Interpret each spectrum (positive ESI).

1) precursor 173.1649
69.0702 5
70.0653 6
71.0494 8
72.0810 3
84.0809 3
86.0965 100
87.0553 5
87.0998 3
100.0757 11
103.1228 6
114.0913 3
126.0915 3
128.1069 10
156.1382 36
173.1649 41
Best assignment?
Likely formula C9H20N2O ([M+H]+, ion C9H21N2O+). Class: Carboximidic acids and derivatives. Retention 0.5 min.
Peaks:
- m/z 173.1649 C9H21N2O+ precursor
- m/z 156.1382 C9H18NO+
- m/z 128.1069 C7H14NO+
- m/z 103.1228 C5H15N2+
- m/z 100.0757 C5H10NO+
- m/z 87.0553 C3H7N2O+
- m/z 86.0965 C5H12N+
- m/z 71.0494 C4H7O+
- m/z 70.0653 C4H8N+
- m/z 69.0702 C5H9+
Structure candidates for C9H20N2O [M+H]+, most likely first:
- N-(5-aminopentyl)butanamide, CCCC(=O)NCCCCCN (in silico): 0.11
- N-(5-aminopentyl)-2-methylpropanamide, CC(C)C(=O)NCCCCCN: 0.05
- something else: 0.84

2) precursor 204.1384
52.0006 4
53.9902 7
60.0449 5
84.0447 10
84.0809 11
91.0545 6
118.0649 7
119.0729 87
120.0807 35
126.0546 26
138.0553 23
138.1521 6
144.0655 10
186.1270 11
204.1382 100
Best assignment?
Ion formula C13H18NO+; adduct and structure open. Retention 2.1 min.
Peaks:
- m/z 204.1382 C13H18NO+ precursor
- m/z 186.1270 C13H16N+
- m/z 120.0807 C8H10N+
- m/z 119.0729 C8H9N+•
- m/z 118.0649 C8H8N+
- m/z 91.0545 C7H7+
- m/z 84.0809 C5H10N+
- m/z 84.0447 C4H6NO+
- m/z 60.0449 C2H6NO+

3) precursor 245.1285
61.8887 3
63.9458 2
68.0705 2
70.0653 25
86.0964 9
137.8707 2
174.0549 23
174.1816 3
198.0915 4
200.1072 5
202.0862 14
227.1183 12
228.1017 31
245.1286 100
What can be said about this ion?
Ion formula C14H17N2O2+; adduct and structure open. Retention 2.4 min.
Peaks:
- m/z 245.1286 C14H17N2O2+ precursor
- m/z 228.1017 C14H14NO2+
- m/z 227.1183 C14H15N2O+
- m/z 202.0862 C12H12NO2+
- m/z 200.1072 C13H14NO+
- m/z 198.0915 C13H12NO+
- m/z 174.0549 C10H8NO2+
- m/z 86.0964 C5H12N+
- m/z 70.0653 C4H8N+

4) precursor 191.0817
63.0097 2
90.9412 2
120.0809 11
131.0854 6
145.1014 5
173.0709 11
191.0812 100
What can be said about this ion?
Ion formula C10H11N2O2+; adduct and structure open. Retention 2.9 min.
Peaks:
- m/z 191.0812 C10H11N2O2+ precursor
- m/z 173.0709 C10H9N2O+
- m/z 120.0809 C8H10N+
- m/z 63.0097 C4HN+•
Structure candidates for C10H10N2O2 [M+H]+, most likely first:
- Procodazole, O=C(O)CCc1nc2ccccc2[nH]1: 0.13
- 5-benzylhydantoin, O=C1NC(=O)C(Cc2ccccc2)N1: 0.04
- something else: 0.83

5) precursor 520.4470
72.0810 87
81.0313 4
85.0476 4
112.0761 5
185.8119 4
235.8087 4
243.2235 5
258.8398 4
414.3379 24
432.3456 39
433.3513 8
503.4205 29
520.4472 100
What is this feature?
Likely formula C31H57N3O3 ([M+H]+, ion C31H58N3O3+). Class: Steroids and steroid derivatives. Retention 3.7 min.
Peaks:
- m/z 520.4472 C31H58N3O3+ precursor
- m/z 503.4205 C31H55N2O3+
- m/z 432.3456 C27H46NO3+
- m/z 112.0761 C6H10NO+
- m/z 72.0810 C4H10N+
Structure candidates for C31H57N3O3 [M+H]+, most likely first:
- CC(CCC(=O)NCCCNCCCCN)C1CCC2C3CC(O)C4CC(O)CCC4(C)C3CCC12C (in silico): 0.13
- CC(CCC(=O)NCCCCNCCCN)C1CCC2C3CCC4CC(O)CCC4(C)C3CC(O)C12C (in silico): 0.06
- CC(CCC(=O)NCCCNCCCCN)C1CCC2C3C(O)CC4CC(O)CCC4(C)C3CCC12C (in silico): 0.03
- something else: 0.78

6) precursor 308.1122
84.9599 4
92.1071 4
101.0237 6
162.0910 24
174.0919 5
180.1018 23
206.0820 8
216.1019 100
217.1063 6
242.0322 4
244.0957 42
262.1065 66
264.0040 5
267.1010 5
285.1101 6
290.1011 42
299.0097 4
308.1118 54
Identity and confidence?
Likely formula C15H17NO6 ([M+H]+, ion C15H18NO6+). Retention 3.9 min.
Peaks:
- m/z 308.1118 C15H18NO6+ precursor
- m/z 290.1011 C15H16NO5+
- m/z 262.1065 C14H16NO4+
- m/z 244.0957 C14H14NO3+
- m/z 216.1019 C13H14NO2+
- m/z 206.0820 C11H12NO3+
- m/z 180.1018 C10H14NO2+
- m/z 174.0919 C11H12NO+
- m/z 162.0910 C10H12NO+
- m/z 101.0237 C4H5O3+

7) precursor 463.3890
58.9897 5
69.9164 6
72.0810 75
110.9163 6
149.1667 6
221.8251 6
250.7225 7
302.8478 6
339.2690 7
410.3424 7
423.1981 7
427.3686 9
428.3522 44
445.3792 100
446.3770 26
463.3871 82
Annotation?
Likely formula C28H50N2O3 ([M+H]+, ion C28H51N2O3+). Retention 4.1 min.
Peaks:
- m/z 463.3871 C28H51N2O3+ precursor
- m/z 445.3792 C28H49N2O2+
- m/z 428.3522 C28H46NO2+
- m/z 427.3686 C28H47N2O+
- m/z 410.3424 C28H44NO+
- m/z 72.0810 C4H10N+
Structure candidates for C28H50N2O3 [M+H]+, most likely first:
- CC(CCC(=O)NCCCCN)C1CCC2C3CC(O)C4CC(O)CCC4(C)C3CCC12C (in silico): 0.10
- something else: 0.90

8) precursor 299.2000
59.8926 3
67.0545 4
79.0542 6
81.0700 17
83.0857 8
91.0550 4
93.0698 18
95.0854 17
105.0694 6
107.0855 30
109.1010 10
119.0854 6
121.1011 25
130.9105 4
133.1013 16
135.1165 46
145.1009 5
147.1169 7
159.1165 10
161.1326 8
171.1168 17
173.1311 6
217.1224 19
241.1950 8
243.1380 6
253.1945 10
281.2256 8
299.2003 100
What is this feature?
Ion formula C20H27O2+; adduct and structure open. Retention 4.1 min.
Peaks:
- m/z 299.2003 C20H27O2+ precursor
- m/z 253.1945 C19H25+
- m/z 243.1380 C16H19O2+
- m/z 241.1950 C18H25+
- m/z 217.1224 C14H17O2+
- m/z 171.1168 C13H15+
- m/z 161.1326 C12H17+
- m/z 159.1165 C12H15+
- m/z 147.1169 C11H15+
- m/z 145.1009 C11H13+
- m/z 135.1165 C10H15+
- m/z 133.1013 C10H13+
- m/z 121.1011 C9H13+
- m/z 119.0854 C9H11+
- m/z 109.1010 C8H13+
- m/z 107.0855 C8H11+
- m/z 105.0694 C8H9+
- m/z 95.0854 C7H11+
- m/z 93.0698 C7H9+
- m/z 91.0550 C7H7+
- m/z 83.0857 C6H11+
- m/z 81.0700 C6H9+
- m/z 79.0542 C6H7+
- m/z 67.0545 C5H7+

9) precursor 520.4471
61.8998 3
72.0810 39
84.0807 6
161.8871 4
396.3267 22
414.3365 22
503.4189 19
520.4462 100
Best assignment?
Likely formula C31H57N3O3 ([M+H]+, ion C31H58N3O3+). Class: Steroids and steroid derivatives. Retention 4.1 min.
Peaks:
- m/z 520.4462 C31H58N3O3+ precursor
- m/z 503.4189 C31H55N2O3+
- m/z 84.0807 C5H10N+
- m/z 72.0810 C4H10N+
Structure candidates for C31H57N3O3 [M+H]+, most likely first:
- CC(CCC(=O)NCCCNCCCCN)C1CCC2C3CC(O)C4CC(O)CCC4(C)C3CCC12C (in silico): 0.07
- CC(CCC(=O)NCCCCNCCCN)C1CCC2C3CCC4CC(O)CCC4(C)C3CC(O)C12C (in silico): 0.05
- something else: 0.88

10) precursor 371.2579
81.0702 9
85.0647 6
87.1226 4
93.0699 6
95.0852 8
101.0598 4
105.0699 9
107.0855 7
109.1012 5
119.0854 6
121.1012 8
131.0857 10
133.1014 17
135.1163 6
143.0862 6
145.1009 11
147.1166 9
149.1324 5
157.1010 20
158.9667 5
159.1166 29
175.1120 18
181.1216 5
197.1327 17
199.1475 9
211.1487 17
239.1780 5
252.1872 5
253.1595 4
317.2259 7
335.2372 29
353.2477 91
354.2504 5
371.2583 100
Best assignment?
Level 3: related to the [M+H-H2O]+ ion of Deoxycholic acid, CC(CCC(=O)O)C1CCC2C3CCC4CC(O)CCC4(C)C3CC(O)C12C, with -H4 (-4.0313 Da). That gives C24H35O3+. The link is tentative. Retention 4.8 min.
Peaks:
- m/z 371.2583 C24H35O3+ precursor
- m/z 353.2477 C24H33O2+
- m/z 335.2372 C24H31O+
- m/z 317.2259 C24H29+
- m/z 211.1487 C16H19+
- m/z 199.1475 C15H19+
- m/z 197.1327 C15H17+
- m/z 181.1216 C11H17O2+
- m/z 159.1166 C12H15+
- m/z 157.1010 C12H13+
- m/z 149.1324 C11H17+
- m/z 147.1166 C11H15+
- m/z 145.1009 C11H13+
- m/z 143.0862 C11H11+
- m/z 135.1163 C10H15+
- m/z 133.1014 C10H13+
- m/z 131.0857 C10H11+
- m/z 121.1012 C9H13+
- m/z 119.0854 C9H11+
- m/z 109.1012 C8H13+
- m/z 107.0855 C8H11+
- m/z 105.0699 C8H9+
- m/z 95.0852 C7H11+
- m/z 93.0699 C7H9+
- m/z 85.0647 C5H9O+
- m/z 81.0702 C6H9+

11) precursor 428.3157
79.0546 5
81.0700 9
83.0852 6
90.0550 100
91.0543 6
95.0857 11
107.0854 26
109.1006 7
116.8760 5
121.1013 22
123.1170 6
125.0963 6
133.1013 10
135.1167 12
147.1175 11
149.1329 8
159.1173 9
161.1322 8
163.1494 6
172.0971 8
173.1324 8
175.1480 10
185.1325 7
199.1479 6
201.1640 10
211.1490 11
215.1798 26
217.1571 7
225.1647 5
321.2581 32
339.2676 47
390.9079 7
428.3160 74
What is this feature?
Ion formula C27H42NO3+; adduct and structure open. Class: Steroids and steroid derivatives. Retention 5.3 min.
Peaks:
- m/z 428.3160 C27H42NO3+ precursor
- m/z 339.2676 C24H35O+
- m/z 321.2581 C24H33+
- m/z 215.1798 C16H23+
- m/z 211.1490 C16H19+
- m/z 201.1640 C15H21+
- m/z 199.1479 C15H19+
- m/z 185.1325 C14H17+
- m/z 175.1480 C13H19+
- m/z 173.1324 C13H17+
- m/z 172.0971 C8H14NO3+
- m/z 161.1322 C12H17+
- m/z 159.1173 C12H15+
- m/z 149.1329 C11H17+
- m/z 147.1175 C11H15+
- m/z 135.1167 C10H15+
- m/z 133.1013 C10H13+
- m/z 125.0963 C8H13O+
- m/z 123.1170 C9H15+
- m/z 121.1013 C9H13+
- m/z 109.1006 C8H13+
- m/z 107.0854 C8H11+
- m/z 95.0857 C7H11+
- m/z 91.0543 C7H7+
- m/z 90.0550 C3H8NO2+
- m/z 83.0852 C6H11+
- m/z 81.0700 C6H9+
- m/z 79.0546 C6H7+

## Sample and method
Source: Rattus
MS platform: Q Exactive
Study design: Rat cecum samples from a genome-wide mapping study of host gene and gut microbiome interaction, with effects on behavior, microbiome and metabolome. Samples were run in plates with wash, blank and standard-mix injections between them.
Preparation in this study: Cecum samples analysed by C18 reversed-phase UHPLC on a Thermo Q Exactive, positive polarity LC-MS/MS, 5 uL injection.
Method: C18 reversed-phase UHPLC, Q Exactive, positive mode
Material: cecum
Data set: SEED - Rat Cecum
Repository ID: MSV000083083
